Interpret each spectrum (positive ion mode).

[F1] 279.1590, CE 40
57.071 182 C4H9+
67.055 111 C5H7+
80.948 88
81.070 141 C6H9+
84.960 92
95.086 143 C7H11+
109.101 71 C8H13+
149.023 999 C8H5O3+
158.928 106
176.938 38
201.047 100
219.057 135
232.928 177
250.938 80
Annotation: The ion is C16H23O4+. Confidence 1.00. RT = 7.4 min.
Possible structures for C16H22O4 [M+H]+ (probability): Dibutyl phthalate, CCCCOC(=O)c1ccccc1C(=O)OCCCC (10%) | Diisobutyl phthalate, CC(C)COC(=O)c1ccccc1C(=O)OCC(C)C (5%) | not listed (85%)

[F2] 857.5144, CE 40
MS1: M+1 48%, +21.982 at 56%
67.055 85 C5H7+
69.070 23
71.086 31
81.070 80 C6H9+
83.086 20
93.070 21
95.086 76 C7H11+
109.102 32
203.053 61 C6H12NaO6+
265.009 33
283.019 999 C6H13NaO9P+
575.502 111
597.488 74
857.515 149 C43H79NaO13P+ (precursor)
Annotation: C43H79NaO13P+; most likely C43H79O13P as [M+Na]+. No structure assigned. Confidence 0.98. RT = 7.4 min

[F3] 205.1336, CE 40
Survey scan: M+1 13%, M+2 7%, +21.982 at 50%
58.066 264 C3H8N+
90.977 18
108.081 9
146.060 11 C9H8NO+
177.956 6
191.972 6
205.133 999 C12H17N2O+ (precursor)
Annotation: C12H17N2O+; most likely C12H16N2O as [M+H]+. No structure assigned. Confidence 0.93. RT = 7.4 min.
Possible structures for C12H16N2O [M+H]+ (probability): N-Methylcytisine, CN1CC2CC(C1)c1cccc(=O)n1C2 (49%) | not listed (51%)

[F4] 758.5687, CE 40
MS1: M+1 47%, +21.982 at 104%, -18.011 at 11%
60.082 29
86.097 195 C5H12N+
125.000 159 C2H6O4P+
184.073 999 C5H15NO4P+
758.570 38 C42H81NO8P+ (precursor)
Annotation: Lipid: PC 34:2 (C42H80NO8P, [M+H]+). Only the total of carbons and double bonds is known. RT = 7.5 min

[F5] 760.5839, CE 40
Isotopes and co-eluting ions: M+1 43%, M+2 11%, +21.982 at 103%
60.082 33
86.097 207 C5H12N+
98.985 20
125.000 173 C2H6O4P+
184.073 999 C5H15NO4P+
185.077 30
760.587 35 C42H83NO8P+ (precursor)
Annotation: Lipid: PC 34:1 (C42H82NO8P, [M+H]+). RT = 7.5 min

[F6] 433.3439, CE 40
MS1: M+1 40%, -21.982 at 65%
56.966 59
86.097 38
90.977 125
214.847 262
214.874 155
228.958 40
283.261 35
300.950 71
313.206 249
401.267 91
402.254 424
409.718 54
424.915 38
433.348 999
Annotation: No confident match or formula. RT = 7.6 min

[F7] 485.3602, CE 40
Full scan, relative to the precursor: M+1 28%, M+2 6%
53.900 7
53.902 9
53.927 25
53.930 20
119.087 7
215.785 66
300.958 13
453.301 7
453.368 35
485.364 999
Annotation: Not annotated. RT = 7.6 min

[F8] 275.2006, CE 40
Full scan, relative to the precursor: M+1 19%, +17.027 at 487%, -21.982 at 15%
81.071 115 C6H9+
90.977 87
91.054 162 C7H7+
93.070 97 C7H9+
95.085 83 C7H11+
105.070 382 C8H9+
119.086 212 C9H11+
131.085 92 C10H11+
133.101 226 C10H13+
145.101 96 C11H13+
147.117 192 C11H15+
159.117 77 C12H15+
243.111 105
275.202 999 C18H27O2+ (precursor)
Annotation: The ion is C18H27O2+. Class: Fatty Acyls. Confidence 1.00. RT = 7.4 min

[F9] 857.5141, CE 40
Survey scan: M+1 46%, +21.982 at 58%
67.055 76 C5H7+
69.070 23
71.086 35
81.070 84 C6H9+
85.102 23
93.070 23
95.086 71 C7H11+
109.102 27
203.053 54 C6H12NaO6+
265.008 28
283.019 999 C6H13NaO9P+
575.503 104
597.486 78
857.515 134 C43H79NaO13P+ (precursor)
Annotation: C43H79NaO13P+; most likely C43H79O13P as [M+Na]+. No structure assigned. Confidence 0.94. RT = 7.6 min

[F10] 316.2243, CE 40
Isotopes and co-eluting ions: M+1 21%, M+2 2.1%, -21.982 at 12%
57.071 22 C4H9+
60.045 91 C2H6NO+
67.055 5 C5H7+
70.066 19 C4H8N+
71.086 10 C5H11+
81.070 7 C6H9+
85.101 6 C6H13+
88.076 32 C4H10NO+
95.086 6 C7H11+
106.087 46 C4H12NO2+
280.263 16
298.275 21
300.962 9
316.225 999 C18H31NNaO2+ (precursor)
Annotation: The ion is C18H31NNaO2+. Another ion of the same compound would help confirm this. Confidence 0.98. RT = 7.4 min

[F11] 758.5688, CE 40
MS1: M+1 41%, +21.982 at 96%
60.082 40 C3H10N+
86.097 196 C5H12N+
125.000 170 C2H6O4P+
184.073 999 C5H15NO4P+
758.570 29 C42H81NO8P+ (precursor)
Annotation: Lipid: PC 34:2 (C42H80NO8P, [M+H]+). RT = 7.3 min

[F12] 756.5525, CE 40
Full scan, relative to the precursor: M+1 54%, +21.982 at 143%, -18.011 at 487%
60.082 41 C3H10N+
71.074 21
86.097 213 C5H12N+
125.000 157 C2H6O4P+
184.073 999 C5H15NO4P+
213.879 188
300.974 47
Annotation: [M+H]+ of PC 34:3, C42H78NO8P (rule-based lipid annotation). Only the total of carbons and double bonds is known. RT = 7.3 min

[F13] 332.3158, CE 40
56.050 133 C3H6N+
57.071 149 C4H9+
58.066 93 C3H8N+
71.086 80 C5H11+
74.061 128 C3H8NO+
85.102 43 C6H13+
86.060 28 C4H8NO+
88.076 39 C4H10NO+
91.054 42 C7H7+
118.087 51 C5H12NO2+
122.081 250 C4H12NO3+
135.003 82
315.192 42
332.316 999 C19H42NO3+ (precursor)
Annotation: The ion is C19H42NO3+. Confidence 0.95. RT = 7.4 min.
Possible structures for C19H42NO3 [M]+ (probability): CCCCCCCCCCCCCCC[N+](O)(CCO)CCO (in silico) (15%) | not listed (85%)

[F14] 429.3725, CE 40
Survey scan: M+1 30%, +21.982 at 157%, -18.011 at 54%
69.071 61 C5H9+
81.070 151 C6H9+
93.070 50 C7H9+
95.086 125 C7H11+
107.086 51 C8H11+
109.102 49 C8H13+
145.101 41 C11H13+
157.102 44 C12H13+
159.117 42 C12H15+
175.112 52 C12H15O+
216.082 42
359.028 49
411.362 67 C29H47O+
429.373 999 C29H49O2+ (precursor)
Annotation: C29H49O2+; most likely C29H48O2 as [M+H]+. No structure assigned. Confidence 0.94. RT = 7.5 min.
Possible structures for C29H48O2 [M+H]+ (probability): CCC(CCC(C)C1CCC2C3C(=O)C=C4CC(O)CCC4(C)C3CCC12C)C(C)C (46%) | Stigmastane-3,6-dione, CCC(CCC(C)C1CCC2C3CC(=O)C4CC(=O)CCC4(C)C3CCC12C)C(C)C (8%) | CCC(CCC(C)C1CCC2C3C(C=O)=C4CC(O)CCC4(C)C3CCC12C)C(C)C (4%) | CCC(CCC(C)C1CCC2C3C(=O)C(=O)C4CCCCC4(C)C3CCC12C)C(C)C (3%) | not listed (39%)

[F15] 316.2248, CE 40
57.071 77 C4H9+
60.045 28 C2H6NO+
70.066 100 C4H8N+
71.086 44 C5H11+
85.101 15 C6H13+
88.076 159 C4H10NO+
102.092 35 C5H12NO+
106.087 125 C4H12NO2+
215.042 47
254.284 11
298.310 94
299.199 130 C18H28NaO2+
302.061 16
316.227 999 C18H31NNaO2+ (precursor)
Annotation: The ion is C18H31NNaO2+. Another ion of the same compound would help confirm this. Confidence 0.96. RT = 7.6 min

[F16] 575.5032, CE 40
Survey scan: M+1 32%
55.055 104 C4H7+
57.071 215 C4H9+
67.055 320 C5H7+
69.070 98 C5H9+
71.086 152 C5H11+
79.055 92 C6H7+
81.070 361 C6H9+
83.086 85 C6H11+
85.102 76 C6H13+
93.070 89 C7H9+
95.086 327 C7H11+
109.101 127 C8H13+
123.117 63 C9H15+
575.502 999 C37H67O4+ (precursor)
Annotation: C37H67O4+; most likely C37H68O5 as [M+H-H2O]+. No structure assigned. Confidence 0.94. RT = 7.3 min

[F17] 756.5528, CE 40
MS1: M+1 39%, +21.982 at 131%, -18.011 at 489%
60.082 42 C3H10N+
86.097 203 C5H12N+
98.984 27
125.000 171 C2H6O4P+
184.073 999 C5H15NO4P+
300.971 25
Annotation: Lipid: PC 34:3 (C42H78NO8P, [M+H]+). RT = 7.5 min

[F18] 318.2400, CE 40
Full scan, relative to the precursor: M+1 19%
55.055 12 C4H7+
56.050 18 C3H6N+
57.071 10
60.045 298 C2H6NO+
67.055 10
69.071 12
81.070 11
83.086 11
95.086 13 C7H11+
264.270 11
270.279 10
282.279 64
300.290 94
318.241 999 C18H33NNaO2+ (precursor)
Annotation: The ion is C18H33NNaO2+. Another ion of the same compound would help confirm this. Confidence 0.97. RT = 7.6 min

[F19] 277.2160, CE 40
67.055 294 C5H7+
69.070 113 C5H9+
79.055 223 C6H7+
81.070 397 C6H9+
93.070 378 C7H9+
95.086 335 C7H11+
107.086 228 C8H11+
109.101 200 C8H13+
121.101 225 C9H13+
135.117 197 C10H15+
149.132 131 C11H17+
235.169 129 C15H23O2+
261.221 263
277.216 999 C18H29O2+ (precursor)
Annotation: The ion is C18H29O2+. Confidence 1.00. RT = 7.4 min

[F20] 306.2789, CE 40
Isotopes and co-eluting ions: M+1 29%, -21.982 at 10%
55.055 44 C4H7+
67.055 45 C5H7+
69.071 43 C5H9+
79.055 11 C6H7+
81.070 44 C6H9+
83.086 15 C6H11+
85.053 12
93.070 10 C7H9+
95.086 32 C7H11+
98.060 92 C5H8NO+
109.102 13 C8H13+
111.081 9 C7H11O+
112.076 10 C6H10NO+
306.279 999 C20H36NO+ (precursor)
Annotation: The ion is C20H36NO+. Possibly formed in the source. Confidence 0.99. RT = 7.6 min

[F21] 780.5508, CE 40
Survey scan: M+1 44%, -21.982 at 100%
57.071 125 C4H9+
67.055 213 C5H7+
71.074 127
71.086 91 C5H11+
81.070 201 C6H9+
86.097 655 C5H12N+
95.086 181 C7H11+
146.982 999 C2H5NaO4P+
184.074 290
214.253 163 C14H32N+
575.503 98
597.485 544
721.477 613 C39H71NaO8P+
780.554 627 C42H80NNaO8P+ (precursor)
Annotation: The ion is C42H80NNaO8P+. Confidence 0.96. RT = 7.3 min

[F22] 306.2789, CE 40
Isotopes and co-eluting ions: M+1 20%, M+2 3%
55.055 42 C4H7+
67.055 54 C5H7+
69.071 44 C5H9+
81.071 41 C6H9+
83.086 12 C6H11+
85.053 12
93.070 11 C7H9+
95.086 32 C7H11+
98.060 96 C5H8NO+
109.102 14 C8H13+
112.076 13 C6H10NO+
214.126 21
214.153 10
306.278 999 C20H36NO+ (precursor)
Annotation: The ion is C20H36NO+. Possibly formed in the source. Confidence 0.99. RT = 7.4 min

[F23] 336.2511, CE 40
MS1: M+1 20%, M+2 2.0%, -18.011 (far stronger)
55.055 411 C4H7+
57.034 252 C3H5O+
64.978 412
67.055 945 C5H7+
69.070 625 C5H9+
79.055 296 C6H7+
81.019 320
81.070 999 C6H9+
83.086 394 C6H11+
94.027 498 C3H5NNaO+
95.086 842 C7H11+
109.102 441 C8H13+
194.148 278
218.869 279
Annotation: The ion is C18H35NNaO3+. Another ion of the same compound would help confirm this. Confidence 0.92. RT = 7.4 min

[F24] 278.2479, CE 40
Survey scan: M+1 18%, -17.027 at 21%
67.055 731 C5H7+
81.070 960 C6H9+
93.070 351 C7H9+
95.086 999 C7H11+
107.086 291 C8H11+
109.101 450 C8H13+
121.101 297 C9H13+
158.928 330
219.057 318
232.928 443
243.211 480 C18H27+
250.939 277
261.221 804 C18H29O+
278.248 989 C18H32NO+ (precursor)
Annotation: The ion is C18H32NO+. Confidence 0.96. RT = 7.4 min

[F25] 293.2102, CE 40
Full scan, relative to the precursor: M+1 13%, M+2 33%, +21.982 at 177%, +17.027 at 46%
67.055 117 C5H7+
79.055 82 C6H7+
81.034 91 C5H5O+
81.071 137 C6H9+
90.977 169
93.070 104 C7H9+
95.049 214 C6H7O+
95.086 122 C7H11+
151.112 373 C10H15O+
156.954 153
170.117 95
275.201 137 C18H27O2+
277.217 138
293.211 999 C18H29O3+ (precursor)
Annotation: The ion is C18H29O3+. Confidence 1.00. RT = 7.4 min

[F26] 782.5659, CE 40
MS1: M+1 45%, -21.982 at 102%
57.071 165 C4H9+
67.055 103 C5H7+
69.070 105 C5H9+
71.074 108
71.086 87 C5H11+
81.070 113 C6H9+
86.097 663 C5H12N+
95.086 133 C7H11+
146.982 999 C2H5NaO4P+
184.073 329
577.515 92 C35H70NaO4+
599.500 428 C37H68NaO4+
723.493 456 C39H73NaO8P+
782.569 623 C42H82NNaO8P+ (precursor)
Annotation: Tentative composition C42H82NNaO8P+. Confidence 0.64. RT = 7.5 min

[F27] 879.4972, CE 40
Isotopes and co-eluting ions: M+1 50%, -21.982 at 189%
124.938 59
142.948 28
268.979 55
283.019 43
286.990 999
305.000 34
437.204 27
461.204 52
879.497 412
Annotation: No annotation. RT = 7.2 min

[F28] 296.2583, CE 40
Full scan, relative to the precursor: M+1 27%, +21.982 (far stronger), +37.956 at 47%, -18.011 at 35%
55.055 143 C4H7+
67.055 275 C5H7+
69.071 151 C5H9+
73.047 218
81.070 436 C6H9+
93.070 141 C7H9+
95.086 479 C7H11+
109.101 220 C8H13+
267.000 410
279.232 999 C18H31O2+
283.030 890
283.158 177
285.046 263
296.258 525 C18H34NO2+ (precursor)
Annotation: The ion is C18H34NO2+. Another ion of the same compound would help confirm this. Confidence 0.96. RT = 7.5 min

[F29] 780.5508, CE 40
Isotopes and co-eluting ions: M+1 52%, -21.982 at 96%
57.071 118 C4H9+
67.055 189 C5H7+
71.074 127
71.086 100 C5H11+
81.070 236 C6H9+
86.097 742 C5H12N+
95.086 195 C7H11+
125.000 93
146.982 999 C2H5NaO4P+
184.073 390
214.253 179 C14H32N+
597.484 503
721.477 568 C39H71NaO8P+
780.553 622 C42H80NNaO8P+ (precursor)
Annotation: The ion is C42H80NNaO8P+. Confidence 0.96. RT = 7.5 min

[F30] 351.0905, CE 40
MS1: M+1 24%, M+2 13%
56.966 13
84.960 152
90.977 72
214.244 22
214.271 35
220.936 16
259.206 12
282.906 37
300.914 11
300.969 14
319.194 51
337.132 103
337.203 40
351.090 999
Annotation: No annotation. RT = 7.2 min

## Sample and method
Source: Triticum aestivum
Mass spectrometer: Thermo Q Exactive HF-X Orbitrap
Extract: 80% methanol
Strain: Zhengmai 7698
Method: positive polarity, C18
Material: grain
Sample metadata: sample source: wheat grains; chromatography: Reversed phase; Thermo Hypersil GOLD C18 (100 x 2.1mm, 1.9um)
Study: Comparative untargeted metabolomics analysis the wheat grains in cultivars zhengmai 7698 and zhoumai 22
